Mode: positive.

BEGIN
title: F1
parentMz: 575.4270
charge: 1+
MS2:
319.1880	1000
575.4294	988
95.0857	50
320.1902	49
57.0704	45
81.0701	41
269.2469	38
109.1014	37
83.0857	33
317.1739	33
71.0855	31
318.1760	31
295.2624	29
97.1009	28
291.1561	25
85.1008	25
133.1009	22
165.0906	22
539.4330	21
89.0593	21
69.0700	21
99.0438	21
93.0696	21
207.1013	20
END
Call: Likely formula C33H60O6 ([M+Na]+, ion C33H60NaO6+). Elutes at 379 s.
Peak formulas, by exact mass: m/z 575.4294 C33H60NaO6+ precursor | m/z 319.1880 C17H28NaO4+ | m/z 95.0857 C7H11+ | m/z 81.0701 C6H9+ | m/z 57.0704 C4H9+

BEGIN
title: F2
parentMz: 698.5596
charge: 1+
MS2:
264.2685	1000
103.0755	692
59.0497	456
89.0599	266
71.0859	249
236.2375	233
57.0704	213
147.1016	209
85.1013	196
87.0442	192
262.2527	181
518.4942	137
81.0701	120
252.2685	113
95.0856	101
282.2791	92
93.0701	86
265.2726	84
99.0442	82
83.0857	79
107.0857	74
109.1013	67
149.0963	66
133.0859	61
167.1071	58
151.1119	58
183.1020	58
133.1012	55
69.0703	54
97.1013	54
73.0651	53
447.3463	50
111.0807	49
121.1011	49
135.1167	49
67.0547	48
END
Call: Level 3: HexCer 18:1;O2/16:1 | C40H75NO8 | [M+H]+. Elutes at 381 s.
Peak formulas, by exact mass: m/z 518.4942 C34H64NO2+ | m/z 282.2791 C18H36NO+ | m/z 264.2685 C18H34N+ | m/z 262.2527 C18H32N+ | m/z 252.2685 C17H34N+ | m/z 236.2375 C16H30N+ | m/z 183.1020 C10H15O3+ | m/z 167.1071 C10H15O2+ | m/z 151.1119 C10H15O+ | m/z 149.0963 C10H13O+ | m/z 147.1016 C7H15O3+ | m/z 135.1167 C10H15+ | m/z 111.0807 C7H11O+ | m/z 109.1013 C8H13+ | m/z 107.0857 C8H11+ | m/z 103.0755 C5H11O2+ | m/z 99.0442 C5H7O2+ | m/z 97.1013 C7H13+ | m/z 95.0856 C7H11+ | m/z 93.0701 C7H9+ | m/z 87.0442 C4H7O2+ | m/z 85.1013 C6H13+ | m/z 83.0857 C6H11+ | m/z 81.0701 C6H9+ | m/z 73.0651 C4H9O+ | m/z 71.0859 C5H11+ | m/z 69.0703 C5H9+ | m/z 67.0547 C5H7+ | m/z 59.0497 C3H7O+ | m/z 57.0704 C4H9+

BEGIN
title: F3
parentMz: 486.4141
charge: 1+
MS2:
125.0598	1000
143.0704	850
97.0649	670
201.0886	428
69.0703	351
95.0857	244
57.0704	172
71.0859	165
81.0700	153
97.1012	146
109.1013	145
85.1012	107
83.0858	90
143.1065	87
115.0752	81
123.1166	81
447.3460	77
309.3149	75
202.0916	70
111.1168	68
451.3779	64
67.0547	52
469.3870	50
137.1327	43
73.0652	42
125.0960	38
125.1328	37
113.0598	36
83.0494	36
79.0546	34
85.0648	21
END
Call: Likely formula C28H52O5 ([M+NH4]+, ion C28H56NO5+). Elutes at 382 s.
Peak formulas, by exact mass: m/z 469.3870 C28H53O5+ | m/z 451.3779 C28H51O4+ | m/z 309.3149 C21H41O+ | m/z 143.1065 C8H15O2+ | m/z 143.0704 C7H11O3+ | m/z 137.1327 C10H17+ | m/z 125.0598 C7H9O2+ | m/z 123.1166 C9H15+ | m/z 115.0752 C6H11O2+ | m/z 111.1168 C8H15+ | m/z 109.1013 C8H13+ | m/z 97.1012 C7H13+ | m/z 97.0649 C6H9O+ | m/z 95.0857 C7H11+ | m/z 85.1012 C6H13+ | m/z 83.0858 C6H11+ | m/z 81.0700 C6H9+ | m/z 73.0652 C4H9O+ | m/z 71.0859 C5H11+ | m/z 69.0703 C5H9+ | m/z 67.0547 C5H7+ | m/z 57.0704 C4H9+

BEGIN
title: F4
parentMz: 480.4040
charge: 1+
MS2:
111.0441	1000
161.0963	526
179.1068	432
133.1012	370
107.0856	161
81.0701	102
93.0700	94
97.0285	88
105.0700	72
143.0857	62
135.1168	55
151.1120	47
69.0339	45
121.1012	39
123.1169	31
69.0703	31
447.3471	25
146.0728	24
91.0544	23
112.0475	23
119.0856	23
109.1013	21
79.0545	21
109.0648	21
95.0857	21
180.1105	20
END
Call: Likely formula C29H50O4 ([M+NH4]+, ion C29H54NO4+). Elutes at 382 s.
Peak formulas, by exact mass: m/z 179.1068 C11H15O2+ | m/z 161.0963 C11H13O+ | m/z 151.1120 C10H15O+ | m/z 143.0857 C11H11+ | m/z 135.1168 C10H15+ | m/z 111.0441 C6H7O2+ | m/z 107.0856 C8H11+ | m/z 105.0700 C8H9+ | m/z 97.0285 C5H5O2+ | m/z 93.0700 C7H9+ | m/z 81.0701 C6H9+ | m/z 69.0339 C4H5O+

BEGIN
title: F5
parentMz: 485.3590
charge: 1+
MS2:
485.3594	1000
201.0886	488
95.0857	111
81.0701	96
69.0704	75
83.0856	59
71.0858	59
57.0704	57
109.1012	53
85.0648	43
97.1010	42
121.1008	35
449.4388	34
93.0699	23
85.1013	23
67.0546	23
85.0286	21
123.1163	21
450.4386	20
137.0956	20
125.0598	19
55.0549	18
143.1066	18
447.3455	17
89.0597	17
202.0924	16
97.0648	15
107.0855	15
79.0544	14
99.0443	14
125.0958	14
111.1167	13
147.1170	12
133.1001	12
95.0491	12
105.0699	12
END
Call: Likely formula C29H50O4 ([M+Na]+, ion C29H50NaO4+). This ion alone may not settle the call. Elutes at 383 s.
Peak formulas, by exact mass: m/z 485.3594 C29H50NaO4+ precursor | m/z 201.0886 C11H14NaO2+ | m/z 137.0956 C9H13O+ | m/z 123.1163 C9H15+ | m/z 109.1012 C8H13+ | m/z 97.1010 C7H13+ | m/z 95.0857 C7H11+ | m/z 93.0699 C7H9+ | m/z 85.1013 C6H13+ | m/z 85.0648 C5H9O+ | m/z 85.0286 C4H5O2+ | m/z 83.0856 C6H11+ | m/z 81.0701 C6H9+ | m/z 71.0858 C5H11+ | m/z 69.0704 C5H9+ | m/z 67.0546 C5H7+ | m/z 57.0704 C4H9+

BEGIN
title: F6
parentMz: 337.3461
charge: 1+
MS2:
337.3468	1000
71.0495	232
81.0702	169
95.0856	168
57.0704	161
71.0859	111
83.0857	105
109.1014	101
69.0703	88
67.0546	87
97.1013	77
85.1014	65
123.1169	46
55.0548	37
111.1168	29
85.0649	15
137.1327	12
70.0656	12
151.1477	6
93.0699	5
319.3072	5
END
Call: Composition C23H45O+; not identified further. Elutes at 384 s.
Peak formulas, by exact mass: m/z 337.3468 C23H45O+ precursor | m/z 137.1327 C10H17+ | m/z 123.1169 C9H15+ | m/z 111.1168 C8H15+ | m/z 109.1014 C8H13+ | m/z 97.1013 C7H13+ | m/z 95.0856 C7H11+ | m/z 85.1014 C6H13+ | m/z 85.0649 C5H9O+ | m/z 83.0857 C6H11+ | m/z 81.0702 C6H9+ | m/z 71.0859 C5H11+ | m/z 71.0495 C4H7O+ | m/z 69.0703 C5H9+ | m/z 67.0546 C5H7+ | m/z 57.0704 C4H9+ | m/z 55.0548 C4H7+
Ranked candidates for C23H46O2 [M+H-H2O]+: 11% 6-Hydroxy-4-tricosanone, CCCCCCCCCCCCCCCCCC(O)CC(=O)CCC | 4% CCCCCCCCCCCCCCCCCCCC(=O)CCCO (in silico) | 85% not listed

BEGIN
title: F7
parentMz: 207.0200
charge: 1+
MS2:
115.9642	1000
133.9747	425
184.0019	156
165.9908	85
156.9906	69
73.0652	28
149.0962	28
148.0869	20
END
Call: Unknown. Elutes at 386 s.

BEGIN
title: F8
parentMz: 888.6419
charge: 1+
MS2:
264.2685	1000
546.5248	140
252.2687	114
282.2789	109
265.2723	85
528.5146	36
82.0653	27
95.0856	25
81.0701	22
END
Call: Likely formula C48H89NO13 ([M+H]+, ion C48H90NO13+). Likely class: Sphingolipids. Elutes at 388 s.
Peak formulas, by exact mass: m/z 546.5248 C36H68NO2+ | m/z 282.2789 C18H36NO+ | m/z 264.2685 C18H34N+ | m/z 252.2687 C17H34N+

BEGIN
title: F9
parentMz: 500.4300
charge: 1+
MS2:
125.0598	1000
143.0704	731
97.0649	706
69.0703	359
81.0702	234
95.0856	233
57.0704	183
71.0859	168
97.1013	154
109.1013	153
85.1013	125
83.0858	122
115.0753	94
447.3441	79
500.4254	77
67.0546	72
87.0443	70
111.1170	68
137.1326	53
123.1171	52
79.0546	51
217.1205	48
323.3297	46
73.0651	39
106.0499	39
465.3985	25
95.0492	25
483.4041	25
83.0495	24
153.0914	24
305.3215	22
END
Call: Best formula C29H54O5 as [M+NH4]+; not identified further. Elutes at 393 s.
Peak formulas, by exact mass: m/z 500.4254 C29H58NO5+ precursor | m/z 323.3297 C22H43O+ | m/z 143.0704 C7H11O3+ | m/z 137.1326 C10H17+ | m/z 125.0598 C7H9O2+ | m/z 123.1171 C9H15+ | m/z 115.0753 C6H11O2+ | m/z 111.1170 C8H15+ | m/z 109.1013 C8H13+ | m/z 97.1013 C7H13+ | m/z 97.0649 C6H9O+ | m/z 95.0856 C7H11+ | m/z 87.0443 C4H7O2+ | m/z 85.1013 C6H13+ | m/z 83.0858 C6H11+ | m/z 81.0702 C6H9+ | m/z 79.0546 C6H7+ | m/z 71.0859 C5H11+ | m/z 69.0703 C5H9+ | m/z 67.0546 C5H7+ | m/z 57.0704 C4H9+

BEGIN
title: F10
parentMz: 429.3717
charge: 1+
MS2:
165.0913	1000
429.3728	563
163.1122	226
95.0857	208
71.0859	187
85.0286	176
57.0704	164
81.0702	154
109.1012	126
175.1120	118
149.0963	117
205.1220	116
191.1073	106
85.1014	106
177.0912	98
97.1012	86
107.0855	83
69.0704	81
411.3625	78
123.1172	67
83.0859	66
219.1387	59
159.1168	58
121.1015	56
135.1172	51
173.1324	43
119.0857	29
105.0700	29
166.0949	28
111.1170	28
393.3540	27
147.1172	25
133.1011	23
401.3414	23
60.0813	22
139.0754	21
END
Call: Composition C29H49O2+; not identified further. Likely class: Prenol lipids. Elutes at 394 s.
Peak formulas, by exact mass: m/z 429.3728 C29H49O2+ precursor | m/z 411.3625 C29H47O+ | m/z 219.1387 C14H19O2+ | m/z 205.1220 C13H17O2+ | m/z 191.1073 C12H15O2+ | m/z 177.0912 C11H13O2+ | m/z 175.1120 C12H15O+ | m/z 173.1324 C13H17+ | m/z 165.0913 C10H13O2+ | m/z 163.1122 C11H15O+ | m/z 159.1168 C12H15+ | m/z 149.0963 C10H13O+ | m/z 135.1172 C10H15+ | m/z 123.1172 C9H15+ | m/z 109.1012 C8H13+ | m/z 107.0855 C8H11+ | m/z 97.1012 C7H13+ | m/z 95.0857 C7H11+ | m/z 85.1014 C6H13+ | m/z 85.0286 C4H5O2+ | m/z 83.0859 C6H11+ | m/z 81.0702 C6H9+ | m/z 71.0859 C5H11+ | m/z 69.0704 C5H9+ | m/z 57.0704 C4H9+

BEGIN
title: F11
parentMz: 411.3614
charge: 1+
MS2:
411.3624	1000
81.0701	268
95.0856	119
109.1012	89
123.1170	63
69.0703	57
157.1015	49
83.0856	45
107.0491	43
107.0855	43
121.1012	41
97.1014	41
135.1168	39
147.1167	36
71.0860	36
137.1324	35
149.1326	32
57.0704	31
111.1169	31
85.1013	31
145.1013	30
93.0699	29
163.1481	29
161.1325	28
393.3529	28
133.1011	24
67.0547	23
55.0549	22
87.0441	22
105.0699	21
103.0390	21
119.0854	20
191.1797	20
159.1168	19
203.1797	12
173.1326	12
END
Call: Composition C29H47O+; not identified further. Likely class: Steroids and steroid derivatives. Elutes at 395 s.
Peak formulas, by exact mass: m/z 411.3624 C29H47O+ precursor | m/z 393.3529 C29H45+ | m/z 203.1797 C15H23+ | m/z 191.1797 C14H23+ | m/z 173.1326 C13H17+ | m/z 163.1481 C12H19+ | m/z 161.1325 C12H17+ | m/z 159.1168 C12H15+ | m/z 157.1015 C12H13+ | m/z 149.1326 C11H17+ | m/z 147.1167 C11H15+ | m/z 145.1013 C11H13+ | m/z 137.1324 C10H17+ | m/z 135.1168 C10H15+ | m/z 123.1170 C9H15+ | m/z 119.0854 C9H11+ | m/z 111.1169 C8H15+ | m/z 109.1012 C8H13+ | m/z 107.0855 C8H11+ | m/z 107.0491 C7H7O+ | m/z 105.0699 C8H9+ | m/z 97.1014 C7H13+ | m/z 95.0856 C7H11+ | m/z 93.0699 C7H9+ | m/z 85.1013 C6H13+ | m/z 83.0856 C6H11+ | m/z 81.0701 C6H9+ | m/z 71.0860 C5H11+ | m/z 69.0703 C5H9+ | m/z 67.0547 C5H7+ | m/z 57.0704 C4H9+ | m/z 55.0549 C4H7+

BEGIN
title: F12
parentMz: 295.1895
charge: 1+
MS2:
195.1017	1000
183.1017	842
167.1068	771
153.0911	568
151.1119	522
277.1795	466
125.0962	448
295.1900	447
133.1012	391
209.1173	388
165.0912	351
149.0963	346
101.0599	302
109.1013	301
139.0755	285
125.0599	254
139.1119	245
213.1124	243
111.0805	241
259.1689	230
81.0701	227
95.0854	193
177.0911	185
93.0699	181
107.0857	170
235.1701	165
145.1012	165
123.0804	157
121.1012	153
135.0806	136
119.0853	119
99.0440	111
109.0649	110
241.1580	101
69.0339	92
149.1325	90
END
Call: Composition C17H27O4+; not identified further. Elutes at 396 s.
Peak formulas, by exact mass: m/z 295.1900 C17H27O4+ precursor | m/z 277.1795 C17H25O3+ | m/z 259.1689 C17H23O2+ | m/z 241.1580 C17H21O+ | m/z 235.1701 C15H23O2+ | m/z 213.1124 C11H17O4+ | m/z 209.1173 C12H17O3+ | m/z 195.1017 C11H15O3+ | m/z 183.1017 C10H15O3+ | m/z 177.0911 C11H13O2+ | m/z 167.1068 C10H15O2+ | m/z 165.0912 C10H13O2+ | m/z 153.0911 C9H13O2+ | m/z 151.1119 C10H15O+ | m/z 149.1325 C11H17+ | m/z 149.0963 C10H13O+ | m/z 145.1012 C11H13+ | m/z 139.1119 C9H15O+ | m/z 139.0755 C8H11O2+ | m/z 135.0806 C9H11O+ | m/z 125.0599 C7H9O2+ | m/z 119.0853 C9H11+ | m/z 111.0805 C7H11O+ | m/z 109.1013 C8H13+ | m/z 109.0649 C7H9O+ | m/z 107.0857 C8H11+ | m/z 101.0599 C5H9O2+ | m/z 99.0440 C5H7O2+ | m/z 95.0854 C7H11+ | m/z 93.0699 C7H9+ | m/z 81.0701 C6H9+ | m/z 69.0339 C4H5O+

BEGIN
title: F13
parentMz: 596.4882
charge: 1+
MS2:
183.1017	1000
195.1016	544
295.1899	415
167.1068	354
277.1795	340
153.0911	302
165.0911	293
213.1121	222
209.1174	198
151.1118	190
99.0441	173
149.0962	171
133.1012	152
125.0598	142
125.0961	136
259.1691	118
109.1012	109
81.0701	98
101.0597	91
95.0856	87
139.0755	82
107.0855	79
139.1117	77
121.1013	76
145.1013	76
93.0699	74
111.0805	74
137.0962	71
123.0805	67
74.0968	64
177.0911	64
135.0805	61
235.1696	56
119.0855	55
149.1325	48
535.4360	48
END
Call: Likely formula C35H62O6 ([M+NH4]+, ion C35H66NO6+). Elutes at 398 s.
Peak formulas, by exact mass: m/z 535.4360 C33H59O5+ | m/z 295.1899 C17H27O4+ | m/z 277.1795 C17H25O3+ | m/z 259.1691 C17H23O2+ | m/z 235.1696 C15H23O2+ | m/z 213.1121 C11H17O4+ | m/z 209.1174 C12H17O3+ | m/z 195.1016 C11H15O3+ | m/z 183.1017 C10H15O3+ | m/z 177.0911 C11H13O2+ | m/z 167.1068 C10H15O2+ | m/z 165.0911 C10H13O2+ | m/z 153.0911 C9H13O2+ | m/z 151.1118 C10H15O+ | m/z 149.1325 C11H17+ | m/z 149.0962 C10H13O+ | m/z 145.1013 C11H13+ | m/z 139.1117 C9H15O+ | m/z 139.0755 C8H11O2+ | m/z 137.0962 C9H13O+ | m/z 135.0805 C9H11O+ | m/z 125.0598 C7H9O2+ | m/z 119.0855 C9H11+ | m/z 111.0805 C7H11O+ | m/z 109.1012 C8H13+ | m/z 107.0855 C8H11+ | m/z 101.0597 C5H9O2+ | m/z 99.0441 C5H7O2+ | m/z 95.0856 C7H11+ | m/z 93.0699 C7H9+ | m/z 81.0701 C6H9+

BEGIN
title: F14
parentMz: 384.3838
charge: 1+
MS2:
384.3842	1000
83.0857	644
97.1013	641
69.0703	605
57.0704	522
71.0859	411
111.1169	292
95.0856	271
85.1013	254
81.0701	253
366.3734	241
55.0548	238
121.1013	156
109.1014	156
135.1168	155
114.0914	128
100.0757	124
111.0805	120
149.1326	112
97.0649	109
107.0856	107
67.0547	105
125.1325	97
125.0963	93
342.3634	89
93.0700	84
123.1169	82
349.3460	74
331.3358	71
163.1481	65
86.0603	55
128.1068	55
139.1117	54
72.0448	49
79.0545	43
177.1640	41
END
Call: Composition C24H50NO2+; not identified further. Likely class: Fatty Acyls. Elutes at 402 s.
Peak formulas, by exact mass: m/z 384.3842 C24H50NO2+ precursor | m/z 366.3734 C24H48NO+ | m/z 349.3460 C24H45O+ | m/z 331.3358 C24H43+ | m/z 177.1640 C13H21+ | m/z 163.1481 C12H19+ | m/z 149.1326 C11H17+ | m/z 139.1117 C9H15O+ | m/z 135.1168 C10H15+ | m/z 128.1068 C7H14NO+ | m/z 125.1325 C9H17+ | m/z 123.1169 C9H15+ | m/z 114.0914 C6H12NO+ | m/z 111.1169 C8H15+ | m/z 111.0805 C7H11O+ | m/z 109.1014 C8H13+ | m/z 107.0856 C8H11+ | m/z 100.0757 C5H10NO+ | m/z 97.1013 C7H13+ | m/z 97.0649 C6H9O+ | m/z 95.0856 C7H11+ | m/z 93.0700 C7H9+ | m/z 86.0603 C4H8NO+ | m/z 85.1013 C6H13+ | m/z 83.0857 C6H11+ | m/z 81.0701 C6H9+ | m/z 79.0545 C6H7+ | m/z 72.0448 C3H6NO+ | m/z 71.0859 C5H11+ | m/z 69.0703 C5H9+ | m/z 67.0547 C5H7+ | m/z 57.0704 C4H9+ | m/z 55.0548 C4H7+

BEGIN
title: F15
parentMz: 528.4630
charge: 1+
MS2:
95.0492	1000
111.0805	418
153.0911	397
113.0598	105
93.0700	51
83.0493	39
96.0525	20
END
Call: Level 4: C31H62NO5+. Elutes at 404 s.
Peak formulas, by exact mass: m/z 153.0911 C9H13O2+ | m/z 113.0598 C6H9O2+ | m/z 111.0805 C7H11O+ | m/z 95.0492 C6H7O+ | m/z 93.0700 C7H9+

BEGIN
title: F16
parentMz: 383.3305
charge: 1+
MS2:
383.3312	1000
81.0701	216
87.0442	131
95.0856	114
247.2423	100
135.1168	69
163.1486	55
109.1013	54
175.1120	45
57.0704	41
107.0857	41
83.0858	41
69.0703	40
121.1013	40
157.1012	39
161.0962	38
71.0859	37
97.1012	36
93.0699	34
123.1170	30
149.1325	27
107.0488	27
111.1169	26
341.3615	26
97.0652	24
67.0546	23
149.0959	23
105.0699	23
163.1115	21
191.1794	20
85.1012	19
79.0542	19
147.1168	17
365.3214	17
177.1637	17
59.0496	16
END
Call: Composition C27H43O+; not identified further. Likely class: Steroids and steroid derivatives. Elutes at 407 s.
Peak formulas, by exact mass: m/z 383.3312 C27H43O+ precursor | m/z 365.3214 C27H41+ | m/z 247.2423 C18H31+ | m/z 191.1794 C14H23+ | m/z 177.1637 C13H21+ | m/z 175.1120 C12H15O+ | m/z 163.1486 C12H19+ | m/z 163.1115 C11H15O+ | m/z 161.0962 C11H13O+ | m/z 157.1012 C12H13+ | m/z 149.1325 C11H17+ | m/z 149.0959 C10H13O+ | m/z 147.1168 C11H15+ | m/z 135.1168 C10H15+ | m/z 123.1170 C9H15+ | m/z 111.1169 C8H15+ | m/z 109.1013 C8H13+ | m/z 107.0857 C8H11+ | m/z 107.0488 C7H7O+ | m/z 105.0699 C8H9+ | m/z 97.1012 C7H13+ | m/z 97.0652 C6H9O+ | m/z 95.0856 C7H11+ | m/z 93.0699 C7H9+ | m/z 85.1012 C6H13+ | m/z 83.0858 C6H11+ | m/z 81.0701 C6H9+ | m/z 79.0542 C6H7+ | m/z 71.0859 C5H11+ | m/z 69.0703 C5H9+ | m/z 67.0546 C5H7+ | m/z 59.0496 C3H7O+ | m/z 57.0704 C4H9+
Ranked candidates for C27H42O [M+H]+: 21% 3,5-cholestadien-7-one, CC(C)CCCC(C)C1CCC2C3C(=O)C=C4C=CCCC4(C)C3CCC12C | 10% Cholest-4,6-Dien-3-One, CC(C)CCCC(C)C1CCC2C3C=CC4=CC(=O)CCC4(C)C3CCC12C | 69% not listed

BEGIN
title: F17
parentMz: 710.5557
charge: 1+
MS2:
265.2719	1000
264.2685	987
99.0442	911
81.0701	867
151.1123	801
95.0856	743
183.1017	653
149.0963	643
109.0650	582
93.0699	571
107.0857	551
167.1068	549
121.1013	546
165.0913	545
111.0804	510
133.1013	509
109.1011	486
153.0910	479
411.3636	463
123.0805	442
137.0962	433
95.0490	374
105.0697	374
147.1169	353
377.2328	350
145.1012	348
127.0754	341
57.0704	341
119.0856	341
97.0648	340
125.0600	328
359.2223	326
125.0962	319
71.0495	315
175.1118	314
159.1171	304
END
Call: Fragments are those of a hexosylceramide. Mass fits HexCer 18:1;O2/17:2, C41H75NO8, as [M+H]+. Double-bond positions are not determined. Elutes at 407 s.
Peak formulas, by exact mass: m/z 377.2328 C22H33O5+ | m/z 359.2223 C22H31O4+ | m/z 264.2685 C18H34N+ | m/z 183.1017 C10H15O3+ | m/z 175.1118 C12H15O+ | m/z 167.1068 C10H15O2+ | m/z 165.0913 C10H13O2+ | m/z 159.1171 C12H15+ | m/z 153.0910 C9H13O2+ | m/z 151.1123 C10H15O+ | m/z 149.0963 C10H13O+ | m/z 147.1169 C11H15+ | m/z 145.1012 C11H13+ | m/z 137.0962 C9H13O+ | m/z 127.0754 C7H11O2+ | m/z 125.0600 C7H9O2+ | m/z 119.0856 C9H11+ | m/z 111.0804 C7H11O+ | m/z 109.1011 C8H13+ | m/z 109.0650 C7H9O+ | m/z 107.0857 C8H11+ | m/z 105.0697 C8H9+ | m/z 99.0442 C5H7O2+ | m/z 97.0648 C6H9O+ | m/z 95.0856 C7H11+ | m/z 95.0490 C6H7O+ | m/z 93.0699 C7H9+ | m/z 81.0701 C6H9+ | m/z 71.0495 C4H7O+ | m/z 57.0704 C4H9+

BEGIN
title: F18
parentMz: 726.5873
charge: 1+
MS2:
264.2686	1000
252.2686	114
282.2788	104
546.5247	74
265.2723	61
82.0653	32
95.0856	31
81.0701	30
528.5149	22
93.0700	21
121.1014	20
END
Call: Head-group and chain ions give hexosylceramide: HexCer 18:1;O2/18:1, C42H79NO8, [M+H]+. Elutes at 409 s.
Peak formulas, by exact mass: m/z 546.5247 C36H68NO2+ | m/z 282.2788 C18H36NO+ | m/z 264.2686 C18H34N+ | m/z 252.2686 C17H34N+

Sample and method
Organism or sample type: Homo sapiens
Acquired on: Q Exactive
Study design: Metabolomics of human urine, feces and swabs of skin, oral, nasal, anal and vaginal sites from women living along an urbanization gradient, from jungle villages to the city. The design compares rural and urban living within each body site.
Sample metadata: material: vagina; method: C18 positive ESI, Q Exactive; extract: ethanol-water (9:1); clinical group: healthy
Project: Amerindians UrbanizationGradient
